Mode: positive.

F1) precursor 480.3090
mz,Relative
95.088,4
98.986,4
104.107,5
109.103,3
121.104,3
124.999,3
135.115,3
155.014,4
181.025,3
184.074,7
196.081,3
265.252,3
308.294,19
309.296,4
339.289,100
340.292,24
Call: The ion is C23H47NO7P+. Class: Glycerophospholipids. Retention time: 7.1 min.
Peaks: 104.107 = C5H14NO+ | 184.074 = C5H15NO4P+ | 339.289 = C21H39O3+

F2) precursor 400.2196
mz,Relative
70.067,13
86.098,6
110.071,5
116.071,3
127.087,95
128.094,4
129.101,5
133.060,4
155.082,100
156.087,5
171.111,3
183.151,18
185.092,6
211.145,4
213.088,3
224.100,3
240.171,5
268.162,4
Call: Likely formula C17H29N5O6 ([M+H]+, ion C17H30N5O6+). Class: Polypeptides. Retention time: 0.6 min.
Peaks: 86.098 = C5H12N+ | 110.071 = C5H8N3+ | 127.087 = C6H11N2O+ | 155.082 = C7H11N2O2+ | 183.151 = C10H19N2O+ | 185.092 = C8H13N2O3+ | 240.171 = C12H22N3O2+ | 268.162 = C8H22N5O5+
Structure candidates for C17H29N5O6 [M+H]+, most likely first: CC(C)CC(NC(=O)C1CCCN1C(=O)CN)C(=O)NC(CC(N)=O)C(=O)O (in silico) 0.07 | CCC(C)C(NC(=O)C1CCCN1C(=O)CN)C(=O)NC(CC(N)=O)C(=O)O (in silico) 0.03 | none of these 0.90

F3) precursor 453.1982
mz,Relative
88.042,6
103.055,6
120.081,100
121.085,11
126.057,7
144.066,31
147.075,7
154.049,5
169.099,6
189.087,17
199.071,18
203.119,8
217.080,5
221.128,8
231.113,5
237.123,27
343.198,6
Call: Likely formula C20H28N4O8 ([M+H]+, ion C20H29N4O8+). Class: Polypeptides. Retention time: 1.5 min.
Peaks: 103.055 = C8H7+ | 120.081 = C8H10N+ | 144.066 = C6H10NO3+ | 203.119 = C12H15N2O+ | 231.113 = C13H15N2O2+ | 237.123 = C12H17N2O3+

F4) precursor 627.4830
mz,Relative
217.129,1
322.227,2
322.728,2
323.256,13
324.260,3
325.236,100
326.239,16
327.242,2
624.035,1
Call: The ion is C34H68NaO8+. Class: Glycerolipids. Retention time: 7.7 min.
Peaks: 323.256 = C18H36NaO3+ | 325.236 = C17H34NaO4+

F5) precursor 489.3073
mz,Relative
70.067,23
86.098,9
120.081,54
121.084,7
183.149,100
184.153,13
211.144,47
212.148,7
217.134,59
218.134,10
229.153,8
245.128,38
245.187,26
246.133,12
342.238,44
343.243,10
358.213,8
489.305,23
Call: Likely formula C26H40N4O5 ([M+H]+, ion C26H41N4O5+). Class: Polypeptides. Retention time: 4.5 min.
Peaks: 120.081 = C8H10N+ | 183.149 = C10H19N2O+ | 211.144 = C11H19N2O2+ | 217.134 = C13H17N2O+ | 245.128 = C14H17N2O2+ | 245.187 = C12H25N2O3+ | 358.213 = C20H28N3O3+ | 489.305 = precursor

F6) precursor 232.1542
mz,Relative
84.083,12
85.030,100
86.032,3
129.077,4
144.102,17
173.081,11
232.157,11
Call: Lipid: CAR 4:0 (C11H21NO4, [M+H]+). Branching and the place of the chain on the backbone are not determined. Retention time: 0.6 min.
Peaks: 144.102 = C7H14NO2+ (loss of C4H8O2) | 173.081 = C8H13O4+ (loss of C3H9N) | 232.157 = precursor

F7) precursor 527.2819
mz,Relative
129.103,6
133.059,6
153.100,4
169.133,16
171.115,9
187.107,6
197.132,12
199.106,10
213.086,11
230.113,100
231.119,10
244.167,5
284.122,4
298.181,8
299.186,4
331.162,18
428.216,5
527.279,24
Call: Likely formula C23H38N6O8 ([M+H]+, ion C23H39N6O8+). Class: Peptidomimetics. Retention time: 0.9 min.
Peaks: 129.103 = C6H13N2O+ | 169.133 = C9H17N2O+ | 197.132 = C15H17+ | 199.106 = C7H13N5O2+• | 230.113 = C7H14N6O3+• | 284.122 = C7H18N5O7+ | 298.181 = C19H24NO2+ | 299.186 = C16H27O5+ | 331.162 = C13H23N4O6+ | 428.216 = C18H30N5O7+ (loss of C5H9NO) | 527.279 = precursor
Structure candidates for C23H38N6O8 [M+H]+, most likely first: CC(C)C(N)C(=O)N1CCCC1C(=O)NC(C(=O)N1CCCC1C(=O)NC(CC(N)=O)C(=O)O)C(C)O (in silico) 0.20 | none of these 0.80

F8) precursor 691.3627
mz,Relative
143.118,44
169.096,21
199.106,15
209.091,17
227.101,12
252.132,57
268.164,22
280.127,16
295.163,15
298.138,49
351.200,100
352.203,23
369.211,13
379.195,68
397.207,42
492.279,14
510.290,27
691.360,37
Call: Level 4: C38H43FN10O2 | [M+H]+. Retention time: 3.8 min.
Peaks: 143.118 = C7H15N2O+ | 295.163 = C11H19N8O2+ | 298.138 = C19H19FO2+• | 397.207 = C22H26FN4O2+ | 691.360 = precursor

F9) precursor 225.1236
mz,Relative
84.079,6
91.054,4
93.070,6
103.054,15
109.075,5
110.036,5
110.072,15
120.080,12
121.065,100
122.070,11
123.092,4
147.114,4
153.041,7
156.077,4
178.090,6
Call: The ion is C11H17N2O3+. Retention time: 0.5 min.
Peaks: 93.070 = C7H9+ | 103.054 = C8H7+ | 121.065 = C8H9O+ | 123.092 = C7H11N2+

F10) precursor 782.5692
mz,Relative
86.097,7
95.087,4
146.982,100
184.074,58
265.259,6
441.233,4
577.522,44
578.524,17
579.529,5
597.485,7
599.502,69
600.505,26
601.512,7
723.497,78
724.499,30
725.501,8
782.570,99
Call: Likely formula C42H82NO8P ([M+Na]+, ion C42H82NNaO8P+). Class: Glycerophospholipids. Retention time: 9.5 min.
Peaks: 86.097 = C5H12N+ | 146.982 = C2H5NaO4P+ | 577.522 = C37H69O4+ | 599.502 = C37H68NaO4+ | 723.497 = C39H73NaO8P+ (loss of C3H9N) | 782.570 = precursor

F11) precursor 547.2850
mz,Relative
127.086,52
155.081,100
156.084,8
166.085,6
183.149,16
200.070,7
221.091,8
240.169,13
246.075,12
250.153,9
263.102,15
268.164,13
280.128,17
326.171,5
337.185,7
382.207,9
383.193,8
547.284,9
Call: Likely formula C26H38N6O7 ([M+H]+, ion C26H39N6O7+). Class: Polypeptides. Retention time: 3.9 min.
Peaks: 127.086 = C6H11N2O+ | 240.169 = C10H20N6O+• | 250.153 = C8H20N5O4+ | 326.171 = C15H24N3O5+ | 337.185 = C11H25N6O6+ | 383.193 = C17H27N4O6+ | 547.284 = precursor
Structure candidates for C26H38N6O7 [M+H]+, most likely first: CC(C)CC(NC(=O)C1CCCN1C(=O)CN)C(=O)NC(CC(N)=O)C(=O)NC(Cc1ccccc1)C(=O)O (in silico) 0.15 | none of these 0.85

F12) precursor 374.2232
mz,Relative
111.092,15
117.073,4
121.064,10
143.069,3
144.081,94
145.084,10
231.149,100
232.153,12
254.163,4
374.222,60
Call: The ion is C24H28N3O+. Class: Indoles and derivatives. Retention time: 4.7 min.
Peaks: 111.092 = C6H11N2+ | 121.064 = C6H7N3+• | 144.081 = C10H10N+ | 231.149 = C14H19N2O+ | 374.222 = precursor

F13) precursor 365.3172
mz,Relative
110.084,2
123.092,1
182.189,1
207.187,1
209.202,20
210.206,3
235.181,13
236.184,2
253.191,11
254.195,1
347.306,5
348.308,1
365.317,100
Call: The ion is C22H41N2O2+. Retention time: 7.2 min.
Peaks: 207.187 = C13H23N2+ | 209.202 = C13H25N2+ | 235.181 = C14H23N2O+ | 253.191 = C14H25N2O2+ | 347.306 = C22H39N2O+ (loss of H2O) | 365.317 = precursor

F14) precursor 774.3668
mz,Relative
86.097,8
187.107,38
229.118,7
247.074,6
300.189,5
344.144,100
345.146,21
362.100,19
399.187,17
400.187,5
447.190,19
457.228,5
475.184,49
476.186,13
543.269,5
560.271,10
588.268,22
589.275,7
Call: No confident match or formula. Retention time: 3.8 min.

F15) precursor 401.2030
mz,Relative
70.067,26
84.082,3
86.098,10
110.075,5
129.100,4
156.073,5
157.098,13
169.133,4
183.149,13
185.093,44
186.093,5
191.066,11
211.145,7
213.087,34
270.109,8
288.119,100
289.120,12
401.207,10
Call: Likely formula C17H28N4O7 ([M+H]+, ion C17H29N4O7+). Retention time: 0.8 min.
Peaks: 157.098 = C7H13N2O2+ | 183.149 = C10H19N2O+ | 185.093 = C8H13N2O3+ | 186.093 = C12H12NO+ | 191.066 = C6H11N2O5+ | 211.145 = C11H19N2O2+ | 213.087 = C9H13N2O4+ | 270.109 = C11H16N3O5+ | 288.119 = C11H18N3O6+ | 401.207 = precursor

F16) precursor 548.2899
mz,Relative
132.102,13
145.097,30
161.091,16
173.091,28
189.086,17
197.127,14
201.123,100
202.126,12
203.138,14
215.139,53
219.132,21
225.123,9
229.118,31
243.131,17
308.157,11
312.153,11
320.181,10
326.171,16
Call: Likely formula C23H41N5O10 ([M+H]+, ion C23H42N5O10+). Retention time: 3.6 min.
Peaks: 132.102 = C6H14NO2+ | 145.097 = C6H13N2O2+ | 197.127 = C8H15N5O+• | 229.118 = C8H15N5O3+• | 243.131 = C6H19N4O6+ | 308.157 = C10H22N5O6+ | 312.153 = C9H22N5O7+

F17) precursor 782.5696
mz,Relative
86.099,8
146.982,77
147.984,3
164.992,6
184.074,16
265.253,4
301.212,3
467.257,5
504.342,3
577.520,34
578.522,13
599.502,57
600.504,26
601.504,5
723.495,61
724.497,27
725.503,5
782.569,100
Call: Likely formula C42H82NO8P ([M+Na]+, ion C42H82NNaO8P+). Class: Glycerophospholipids. Retention time: 8.9 min.
Peaks: 146.982 = C2H5NaO4P+ | 265.253 = C18H33O+ | 599.502 = C37H68NaO4+ | 723.495 = C39H73NaO8P+ (loss of C3H9N) | 782.569 = precursor

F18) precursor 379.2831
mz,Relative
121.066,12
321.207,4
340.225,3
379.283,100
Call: [M+Na]+ of MG 18:1, C21H40O4. Another ion of the same compound would help confirm this. Retention time: 8.6 min.
Peaks: 121.066 = C8H9O+ | 379.283 = precursor

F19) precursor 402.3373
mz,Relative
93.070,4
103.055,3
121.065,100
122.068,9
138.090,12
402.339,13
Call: The ion is C26H44NO2+. Class: Phenols. Retention time: 8.7 min.
Peaks: 121.065 = C8H9O+ | 402.339 = precursor

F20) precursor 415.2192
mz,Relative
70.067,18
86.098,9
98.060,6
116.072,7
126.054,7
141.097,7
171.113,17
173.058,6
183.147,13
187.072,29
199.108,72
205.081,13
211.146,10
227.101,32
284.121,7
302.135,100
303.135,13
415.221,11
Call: Likely formula C18H30N4O7 ([M+H]+, ion C18H31N4O7+). Class: Polypeptides. Retention time: 0.7 min.
Peaks: 98.060 = C5H8NO+ | 116.072 = C5H10NO2+ | 126.054 = C6H8NO2+ | 171.113 = C8H15N2O2+ | 187.072 = C7H11N2O4+ | 199.108 = C9H15N2O3+ | 211.146 = C11H19N2O2+ | 302.135 = C12H20N3O6+ | 303.135 = C16H19N2O4+ | 415.221 = precursor
Structure candidates for C18H30N4O7 [M+H]+, most likely first: CCC(C)C(N)C(=O)N1CCCC1C(=O)NC(CCC(=O)O)C(=O)NCC(=O)O (in silico) 0.09 | CC(C)CC(N)C(=O)N1CCCC1C(=O)NC(CCC(=O)O)C(=O)NCC(=O)O (in silico) 0.07 | none of these 0.84

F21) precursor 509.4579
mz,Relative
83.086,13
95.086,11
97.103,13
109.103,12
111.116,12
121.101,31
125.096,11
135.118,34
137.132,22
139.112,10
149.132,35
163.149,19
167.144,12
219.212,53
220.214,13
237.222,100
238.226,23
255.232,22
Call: The ion is C32H61O4+. Class: Fatty Acyls. Retention time: 8.4 min.
Peaks: 83.086 = C6H11+ | 95.086 = C7H11+ | 109.103 = C8H13+ | 111.116 = C8H15+ | 121.101 = C9H13+ | 125.096 = C8H13O+ | 135.118 = C10H15+ | 137.132 = C10H17+ | 139.112 = C9H15O+ | 163.149 = C12H19+ | 167.144 = C11H19O+ | 219.212 = C16H27+ | 237.222 = C16H29O+ | 255.232 = C16H31O2+

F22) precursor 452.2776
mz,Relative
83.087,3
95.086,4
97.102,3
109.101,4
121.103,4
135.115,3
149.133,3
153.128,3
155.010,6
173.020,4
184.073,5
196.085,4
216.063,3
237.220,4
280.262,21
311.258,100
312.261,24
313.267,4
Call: The ion is C21H43NO7P+. Class: Glycerophospholipids. Retention time: 6.6 min.
Peaks: 95.086 = C7H11+ | 109.101 = C8H13+ | 155.010 = C3H8O5P+ | 184.073 = C5H15NO4P+ | 311.258 = C19H35O3+

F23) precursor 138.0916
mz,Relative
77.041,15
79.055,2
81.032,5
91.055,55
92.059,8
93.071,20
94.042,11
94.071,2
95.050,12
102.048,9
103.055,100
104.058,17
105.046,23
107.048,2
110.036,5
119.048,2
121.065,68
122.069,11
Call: The ion is C8H12NO+. Another ion of the same compound would help confirm this. Retention time: 0.4 min.
Peaks: 91.055 = C7H7+ (loss of CH5NO) | 93.071 = C7H9+ (loss of CH3NO) | 94.042 = C6H6O+• | 95.050 = C6H7O+ (loss of C2H5N) | 103.055 = C8H7+ (loss of H2O + NH3) | 121.065 = C8H9O+ (loss of NH3)

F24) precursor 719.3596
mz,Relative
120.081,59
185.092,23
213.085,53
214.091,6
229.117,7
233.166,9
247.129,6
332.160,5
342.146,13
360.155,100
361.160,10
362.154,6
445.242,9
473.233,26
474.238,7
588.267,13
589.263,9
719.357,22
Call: Likely formula C34H50N6O11 ([M+H]+, ion C34H51N6O11+). Retention time: 4.4 min.
Peaks: 120.081 = C8H10N+ | 185.092 = C8H13N2O3+ | 233.166 = C14H21N2O+ | 247.129 = C10H19N2O5+ | 342.146 = C18H20N3O4+ | 588.267 = C28H38N5O9+ | 589.263 = C27H37N6O9+ | 719.357 = precursor

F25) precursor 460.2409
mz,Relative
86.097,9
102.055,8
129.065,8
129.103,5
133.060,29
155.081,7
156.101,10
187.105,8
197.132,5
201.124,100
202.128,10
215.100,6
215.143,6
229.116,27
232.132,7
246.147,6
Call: The ion is C19H34N5O8+. Retention time: 1.1 min.
Peaks: 86.097 = C5H12N+ | 102.055 = C4H8NO2+ | 129.103 = C6H13N2O+ | 133.060 = C4H9N2O3+ | 197.132 = C15H17+ | 201.124 = C9H17N2O3+ | 215.100 = C4H15N4O6+ | 215.143 = C15H19O+ | 229.116 = C5H17N4O6+

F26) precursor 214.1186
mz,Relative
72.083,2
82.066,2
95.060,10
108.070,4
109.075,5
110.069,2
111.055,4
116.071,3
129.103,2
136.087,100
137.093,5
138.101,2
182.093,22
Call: Likely formula C9H15N3O3 ([M+H]+, ion C9H16N3O3+). Class: Carboxylic acids and derivatives. Retention time: 0.5 min.
Peaks: 95.060 = C5H7N2+ | 136.087 = C7H10N3+ (loss of C2H6O3) | 137.093 = C4H13N2O3+ (loss of C5H3N) | 182.093 = C8H12N3O2+ (loss of CH4O)
Structure candidates for C9H15N3O3 [M+H]+, most likely first: COCCNC(Cc1cnc[nH]1)C(=O)O (in silico) 0.13 | 2-(2-hydroxypropylamino)-3-(1H-imidazol-5-yl)propanoic acid, CC(O)CNC(Cc1cnc[nH]1)C(=O)O 0.06 | CC(CO)NC(Cc1cnc[nH]1)C(=O)O 0.04 | none of these 0.77

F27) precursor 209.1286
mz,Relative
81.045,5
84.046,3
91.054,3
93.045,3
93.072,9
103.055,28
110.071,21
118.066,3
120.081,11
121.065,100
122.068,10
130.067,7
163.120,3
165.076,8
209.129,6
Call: The ion is C11H17N2O2+. Retention time: 0.6 min.
Peaks: 81.045 = C4H5N2+ | 103.055 = C8H7+ | 120.081 = C8H10N+ (loss of C3H7NO2) | 121.065 = C8H9O+ (loss of C3H8N2O) | 209.129 = precursor

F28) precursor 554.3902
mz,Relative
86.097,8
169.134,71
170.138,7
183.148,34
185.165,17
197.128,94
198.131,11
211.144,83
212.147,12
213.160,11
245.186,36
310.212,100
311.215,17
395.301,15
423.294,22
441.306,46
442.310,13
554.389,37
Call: Likely formula C28H51N5O6 ([M+H]+, ion C28H52N5O6+). Class: Polypeptides. Retention time: 4.4 min.
Peaks: 86.097 = C5H12N+ | 169.134 = C9H17N2O+ | 185.165 = C10H21N2O+ | 197.128 = C10H17N2O2+ | 211.144 = C9H17N5O+• | 213.160 = C11H21N2O2+ | 395.301 = C21H39N4O3+ | 554.389 = precursor

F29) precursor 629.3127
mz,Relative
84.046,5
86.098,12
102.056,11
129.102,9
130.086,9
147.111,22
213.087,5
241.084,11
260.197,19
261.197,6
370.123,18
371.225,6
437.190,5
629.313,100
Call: Likely formula C27H44N6O11 ([M+H]+, ion C27H45N6O11+). Class: Polypeptides. Retention time: 1.4 min.
Peaks: 84.046 = C4H6NO+ | 102.056 = C4H8NO2+ | 129.102 = C6H13N2O+ | 213.087 = C9H13N2O4+ | 241.084 = C11H9N6O+ | 261.197 = C16H25N2O+ | 437.190 = C16H29N4O10+ | 629.313 = precursor
Structure candidates, most likely first: CCC(C)C(NC(=O)C(CCC(=O)O)NC(=O)C(CCC(=O)O)NC(=O)C1CCC(=O)N1)C(=O)NC(CCCCN)C(=O)O as [M+H]+ (in silico) 0.08 | CC(C)CC(NC(=O)C(CCC(=O)O)NC(=O)C(CCC(=O)O)NC(=O)C1CCC(=O)N1)C(=O)NC(CCCCN)C(=O)O as [M+H]+ (in silico) 0.07 | CC(C)CC(NC(=O)C(CCC(=O)O)NC(=O)C(CCC(=O)O)NC(=O)C(N)CCC(=O)O)C(=O)NC(CCCCN)C(=O)O as [M+H-H2O]+ 0.03 | none of these 0.82

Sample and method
Source given for the study: food metagenome
MS platform: maXis
Preparation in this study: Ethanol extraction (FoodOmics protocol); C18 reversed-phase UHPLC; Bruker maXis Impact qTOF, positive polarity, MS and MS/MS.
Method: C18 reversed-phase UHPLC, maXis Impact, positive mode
Extract: ethanol
Material: beef
Title: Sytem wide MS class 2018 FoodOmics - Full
